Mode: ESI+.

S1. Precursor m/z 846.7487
Large, >30%: 95.085 [C7H11+],109.100 [C8H13+],184.072,547.468 [C35H63O4+],551.500 [C35H67O4+],573.484 [C37H65O4+],577.515 [C37H69O4+] | Medium, 10-30%: 121.100 [C9H13+],123.116 [C9H15+],135.116 [C10H15+],313.272 [C19H37O3+],523.468 [C33H63O4+],549.483 [C35H65O4+],575.499 [C37H67O4+]
What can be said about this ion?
Lipid: TG 50:3 (C53H96O6, [M+NH4]+). Eluted at 4022 s.

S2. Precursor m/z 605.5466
Large, >30%: 95.085 [C7H11+],97.101 [C7H13+],109.100 [C8H13+],605.546 [C39H73O4+ precursor] | Medium, 10-30%: 111.116 [C8H15+],121.100 [C9H13+],123.116 [C9H15+],135.116 [C10H15+],149.132 [C11H17+],265.251 [C18H33O+] | Small, <10%: 107.085 [C8H11+],137.131 [C10H17+],247.241 [C18H31+],267.267 [C18H35O+]
Best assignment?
Likely formula C39H74O5 ([M+H-H2O]+, ion C39H73O4+). Class: Glycerolipids. Eluted at 3683 s.

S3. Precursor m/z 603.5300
Large, >30%: 95.085 [C7H11+],97.101 [C7H13+],109.101 [C8H13+],121.100 [C9H13+],135.116 [C10H15+],265.251 [C18H33O+],603.531 [C39H71O4+ precursor] | Medium, 10-30%: 93.069 [C7H9+],107.085 [C8H11+],111.116 [C8H15+],123.116 [C9H15+],149.132 [C11H17+],247.240 [C18H31+],252.267
Best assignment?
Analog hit: DG 34:1 | [M+H-H2O]+ | delta +26.0157 | +C2H2. That gives C39H71O4+. Treat the relationship as a lead only. Eluted at 3675 s.

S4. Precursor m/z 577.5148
Large, >30%: 95.085 [C7H11+],109.100 [C8H13+],577.515 [C37H69O4+ precursor] | Medium, 10-30%: 97.101 [C7H13+],111.116 [C8H15+],121.100 [C9H13+],123.116 [C9H15+],135.116 [C10H15+],137.132 [C10H17+],149.131 [C11H17+],239.236 [C16H31O+],265.251 [C18H33O+] | Small, <10%: 151.147 [C11H19+],247.240 [C18H31+]
Annotation?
The ion is C37H69O4+. Class: Glycerolipids. Eluted at 3665 s.

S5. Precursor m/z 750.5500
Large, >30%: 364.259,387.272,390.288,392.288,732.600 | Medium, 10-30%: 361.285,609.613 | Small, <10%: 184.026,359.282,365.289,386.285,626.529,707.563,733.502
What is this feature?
Unassigned. Eluted at 3907 s.

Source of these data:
Species: Homo sapiens
Instrument: LTQ Orbitrap Velos
Preparation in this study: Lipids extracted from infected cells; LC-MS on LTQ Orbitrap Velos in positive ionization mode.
This injection: dose: MOI 5; method: lipidomics, positive ionization, LTQ Orbitrap Velos; treatment: icSARS-CoV delta ORF6 mutant infection; material: cells; time: 36 h post-infection; strain: 2B4
Data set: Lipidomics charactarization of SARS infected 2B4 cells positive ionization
Tags: proteomics
